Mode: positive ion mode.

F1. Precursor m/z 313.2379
strong (above 15% of base peak)	67.055 [C5H7+] / 81.071 [C6H9+] / 93.070 [C7H9+] / 95.086 [C7H11+] / 98.985 / 107.086 [C8H11+] / 109.102 [C8H13+] / 121.102 [C9H13+] / 135.117 [C10H15+] / 277.217 [C18H29O2+ loss of 2 H2O]
Result: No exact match. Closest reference: FA 18:2;O3 ([M+H-H2O]+ 311.2217), shifted by +2.0157 (+H2). That gives C18H33O4+. Suggests two more hydrogens (a reduced form). Treat the relationship as a lead only. tR 1031 s.

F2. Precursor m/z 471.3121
strong (above 15% of base peak)	95.086 [C7H11+] / 121.102 [C9H13+] / 159.117 [C12H15+] / 173.134 [C13H17+] / 187.149 [C14H19+] / 191.144 [C13H19O+] / 205.159 [C14H21O+] / 379.301 [C27H39O+ loss of C2H4O4] / 407.296 [C28H39O2+ loss of CH2O2 + H2O] / 425.306 [C28H41O3+ loss of CH2O2]
Result: Ion formula C29H43O5+; adduct and structure open. Estimated probability 1.00. tR 1034 s.

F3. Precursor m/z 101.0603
strong (above 15% of base peak)	55.055 [C4H7+ loss of CH2O2] / 59.050 [C3H7O+ loss of C2H2O] / 59.061 / 83.050 [C5H7O+ loss of H2O] / 101.060 [precursor]
weak (below 15%)	60.045
Result: Ion formula C5H9O2+; adduct and structure open. Class: Lactones. May be an in-source fragment. Estimated probability 1.00. tR 1035 s.

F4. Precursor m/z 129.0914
strong (above 15% of base peak)	55.055 [C4H7+ loss of C3H6O2] / 69.071 [C5H9+ loss of C2H4O2] / 71.050 [C4H7O+ loss of C3H6O] / 83.050 [C5H7O+ loss of C2H6O] / 83.086 [C6H11+ loss of CH2O2] / 111.045 / 111.081 [C7H11O+ loss of H2O] / 129.092 [precursor]
weak (below 15%)	55.019 [C3H3O+ loss of C4H10O] / 59.050 [C3H7O+ loss of C4H6O]
Result: C7H13O2+; most likely C7H12O2 as [M+H]+. No structure assigned. Estimated probability 0.90. tR 1030 s.

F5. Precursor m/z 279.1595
strong (above 15% of base peak)	67.055 [C5H7+] / 81.071 [C6H9+] / 95.086 [C7H11+] / 109.102 [C8H13+] / 123.117 [C9H15+] / 149.024 [C8H5O3+]
weak (below 15%)	57.071 [C4H9+] / 121.102 [C9H13+] / 137.133 [C10H17+] / 173.133 [C13H17+]
Result: C16H23O4+; most likely C16H22O4 as [M+H]+. No structure assigned. Estimated probability 0.98. tR 1034 s.

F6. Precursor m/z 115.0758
strong (above 15% of base peak)	55.055 [C4H7+ loss of C2H4O2] / 69.071 [C5H9+ loss of CH2O2] / 73.066 [C4H9O+ loss of C2H2O] / 97.065 [C6H9O+ loss of H2O] / 115.076 [precursor]
weak (below 15%)	57.034 [C3H5O+ loss of C3H6O] / 59.050 [C3H7O+ loss of C3H4O] / 70.066 / 75.027 / 93.038
Result: C6H11O2+; most likely C6H10O2 as [M+H]+. No structure assigned. Class: Lactones. Estimated probability 0.98. tR 1034 s.

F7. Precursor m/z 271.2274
strong (above 15% of base peak)	57.071 [C4H9+] / 69.071 [C5H9+] / 81.071 [C6H9+] / 83.086 [C6H11+] / 95.086 [C7H11+] / 97.102 [C7H13+] / 98.985 / 109.102 [C8H13+] / 123.117 [C9H15+] / 135.117 [C10H15+]
Result: Ion formula C16H31O3+; adduct and structure open. Class: Fatty Acyls. Estimated probability 1.00. tR 1035 s.

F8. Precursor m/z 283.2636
strong (above 15% of base peak)	57.071 [C4H9+] / 69.071 [C5H9+] / 81.071 [C6H9+] / 83.086 [C6H11+] / 89.060 / 95.086 [C7H11+] / 97.102 [C7H13+] / 98.985 / 109.102 [C8H13+] / 283.264 [precursor]
Result: C18H35O2+; most likely C18H34O2 as [M+H]+. No structure assigned. Estimated probability 0.81. tR 1033 s.

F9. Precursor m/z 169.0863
strong (above 15% of base peak)	81.071 [C6H9+ loss of C3H4O3] / 93.070 [C7H9+ loss of C2H4O3] / 95.086 [C7H11+ loss of C2H2O3] / 107.086 [C8H11+ loss of CH2O3] / 109.065 [C7H9O+ loss of C2H4O2] / 109.102 / 111.044 [C6H7O2+ loss of C3H6O] / 123.081 [C8H11O+ loss of CH2O2] / 123.117 / 169.087 [precursor]
Result: C9H13O3+; most likely C9H12O3 as [M+H]+. No structure assigned. Estimated probability 0.77. tR 1036 s.

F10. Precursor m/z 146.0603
strong (above 15% of base peak)	118.066 [C8H8N+ loss of CO] / 146.060 [precursor]
weak (below 15%)	123.965
Result: Ion formula C9H8NO+; adduct and structure open. Estimated probability 1.00. tR 1035 s.

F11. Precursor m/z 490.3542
strong (above 15% of base peak)	149.133 [C11H17+] / 175.149 [C13H19+] / 177.164 [C13H21+] / 187.149 [C14H19+] / 189.164 [C14H21+] / 193.159 [C13H21O+] / 356.267 / 381.316 [C27H41O+] / 391.300 [C28H39O+ loss of CH9NO4] / 409.312 [C28H41O2+ loss of CH7NO3]
Result: C29H48NO5+; most likely C29H44O5 as [M+NH4]+. No structure assigned. Estimated probability 0.97. tR 1036 s.

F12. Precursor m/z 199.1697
strong (above 15% of base peak)	55.055 [C4H7+] / 69.071 [C5H9+] / 83.086 [C6H11+] / 95.086 [C7H11+] / 97.102 [C7H13+] / 107.086 [C8H11+ loss of C4H12O2] / 111.117 [C8H15+ loss of C4H8O2] / 121.101 [C9H13+ loss of C3H10O2] / 123.081 / 140.047
Result: C12H23O2+; most likely C12H22O2 as [M+H]+. No structure assigned. Estimated probability 0.91. tR 1035 s.

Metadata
Organism or sample type: Mus musculus
Acquired on: Q-Exactive
Study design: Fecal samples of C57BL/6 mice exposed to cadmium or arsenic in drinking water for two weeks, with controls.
Method: nanoLC Q-Exactive positive DDA
Medium: drinking water
Strain: C57BL/6
Time: 2 weeks exposure
Material: feces
Data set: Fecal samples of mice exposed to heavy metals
